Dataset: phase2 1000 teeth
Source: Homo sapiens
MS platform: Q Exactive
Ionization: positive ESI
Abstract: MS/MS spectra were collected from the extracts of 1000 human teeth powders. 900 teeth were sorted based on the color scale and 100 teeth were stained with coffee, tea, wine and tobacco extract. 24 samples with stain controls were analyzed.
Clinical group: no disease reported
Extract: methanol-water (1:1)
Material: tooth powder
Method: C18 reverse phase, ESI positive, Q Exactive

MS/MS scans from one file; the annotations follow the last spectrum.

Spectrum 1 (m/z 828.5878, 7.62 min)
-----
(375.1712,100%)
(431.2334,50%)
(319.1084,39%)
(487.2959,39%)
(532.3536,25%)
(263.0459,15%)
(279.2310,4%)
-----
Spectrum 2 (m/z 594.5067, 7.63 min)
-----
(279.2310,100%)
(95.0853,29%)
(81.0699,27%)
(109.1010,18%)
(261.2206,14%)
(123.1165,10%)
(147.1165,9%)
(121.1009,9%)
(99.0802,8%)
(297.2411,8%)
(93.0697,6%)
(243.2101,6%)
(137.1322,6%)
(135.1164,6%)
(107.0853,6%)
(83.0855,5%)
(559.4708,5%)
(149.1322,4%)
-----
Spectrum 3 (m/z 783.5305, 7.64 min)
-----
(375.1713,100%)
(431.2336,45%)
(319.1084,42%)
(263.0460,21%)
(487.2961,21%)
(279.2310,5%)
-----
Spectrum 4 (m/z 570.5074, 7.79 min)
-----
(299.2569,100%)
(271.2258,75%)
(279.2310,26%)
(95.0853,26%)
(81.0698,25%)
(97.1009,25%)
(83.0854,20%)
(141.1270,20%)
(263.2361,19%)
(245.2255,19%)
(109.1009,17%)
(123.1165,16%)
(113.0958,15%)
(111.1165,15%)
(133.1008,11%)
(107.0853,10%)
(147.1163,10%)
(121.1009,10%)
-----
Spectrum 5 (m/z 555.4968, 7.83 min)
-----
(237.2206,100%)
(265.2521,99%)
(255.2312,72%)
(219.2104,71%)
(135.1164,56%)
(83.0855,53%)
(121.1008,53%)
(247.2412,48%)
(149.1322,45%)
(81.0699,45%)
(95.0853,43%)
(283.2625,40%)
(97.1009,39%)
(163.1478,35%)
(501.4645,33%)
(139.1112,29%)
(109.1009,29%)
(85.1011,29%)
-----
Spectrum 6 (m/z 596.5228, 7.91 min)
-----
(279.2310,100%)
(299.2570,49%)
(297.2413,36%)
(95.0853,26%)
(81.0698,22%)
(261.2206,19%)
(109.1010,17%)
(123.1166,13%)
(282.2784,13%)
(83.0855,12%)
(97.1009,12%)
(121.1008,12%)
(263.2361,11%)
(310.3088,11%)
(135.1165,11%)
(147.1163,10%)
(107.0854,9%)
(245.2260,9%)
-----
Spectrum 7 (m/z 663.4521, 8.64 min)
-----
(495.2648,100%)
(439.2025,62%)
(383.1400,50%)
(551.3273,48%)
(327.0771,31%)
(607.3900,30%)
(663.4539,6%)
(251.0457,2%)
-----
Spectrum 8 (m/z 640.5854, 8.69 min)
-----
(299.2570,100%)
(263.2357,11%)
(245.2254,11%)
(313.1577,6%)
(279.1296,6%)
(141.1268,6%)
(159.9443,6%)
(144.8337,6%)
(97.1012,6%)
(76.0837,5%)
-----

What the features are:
1 (828.5878): Unassigned.
2 (594.5067): Ion formula probably C36H68NO5+.
Assigned peaks: 559.4708: C36H63O4+ (H2O + NH3 lost) | 297.2411: C18H33O3+ | 279.2310: C18H31O2+ | 261.2206: C18H29O+ | 243.2101: C18H27+ | 149.1322: C11H17+ | 147.1165: C11H15+ | 137.1322: C10H17+ | 135.1164: C10H15+ | 109.1010: C8H13+ | 107.0853: C8H11+ | 99.0802: C6H11O+ | 95.0853: C7H11+ | 93.0697: C7H9+ | 83.0855: C6H11+ | 81.0699: C6H9+
3 (783.5305): Unknown.
4 (570.5074): C34H68NO5+; most likely C34H64O5 as [M+NH4]+. No structure assigned. Class: Glycerolipids.
Assigned peaks: 299.2569: C18H35O3+ | 279.2310: C18H31O2+ | 271.2258: C16H31O3+ | 263.2361: C18H31O+ | 245.2255: C18H29+ | 147.1163: C11H15+ | 141.1270: C9H17O+ | 133.1008: C10H13+ | 113.0958: C7H13O+ | 111.1165: C8H15+ | 109.1009: C8H13+ | 107.0853: C8H11+ | 97.1009: C7H13+ | 95.0853: C7H11+ | 83.0854: C6H11+ | 81.0698: C6H9+
5 (555.4968): C34H67O5+; most likely C34H66O5 as [M+H]+. No structure assigned. Class: Fatty Acyls. Estimated probability 0.96.
Assigned peaks: 501.4645: C34H61O2+ (3 H2O lost) | 283.2625: C18H35O2+ | 265.2521: C18H33O+ | 255.2312: C16H31O2+ | 247.2412: C18H31+ | 237.2206: C16H29O+ | 219.2104: C16H27+ | 163.1478: C12H19+ | 149.1322: C11H17+ | 139.1112: C9H15O+ | 135.1164: C10H15+ | 109.1009: C8H13+ | 97.1009: C7H13+ | 95.0853: C7H11+ | 85.1011: C6H13+ | 83.0855: C6H11+ | 81.0699: C6H9+
6 (596.5228): C36H70NO5+; most likely C36H66O5 as [M+NH4]+. No structure assigned. Class: Fatty Acyls. Estimated probability 0.89.
Assigned peaks: 310.3088: C20H40NO+ | 299.2570: C18H35O3+ | 297.2413: C18H33O3+ | 282.2784: C18H36NO+ | 279.2310: C18H31O2+ | 263.2361: C18H31O+ | 261.2206: C18H29O+ | 245.2260: C18H29+ | 147.1163: C11H15+ | 135.1165: C10H15+ | 109.1010: C8H13+ | 107.0854: C8H11+ | 97.1009: C7H13+ | 95.0853: C7H11+ | 83.0855: C6H11+ | 81.0698: C6H9+
Candidates for C36H66O5 [M+NH4]+, with the chance of each: CCCCCCC(O)CC=CCCCCCCCC(=O)OC(CC=CCCCCCCCC(=O)O)CCCCCC (0.08) | CCCCCCC(O)CC=CCCCCCCCC(=O)OC(=O)CCCCCCCC=CCC(O)CCCCCC (0.03) | not listed (0.89)
7 (663.4521): No confident match or formula.
8 (640.5854): Ion formula probably C39H78NO5+. Estimated probability 0.86.
Assigned peaks: 299.2570: C18H35O3+ | 263.2357: C18H31O+ | 245.2254: C18H29+ | 141.1268: C9H17O+ | 97.1012: C7H13+
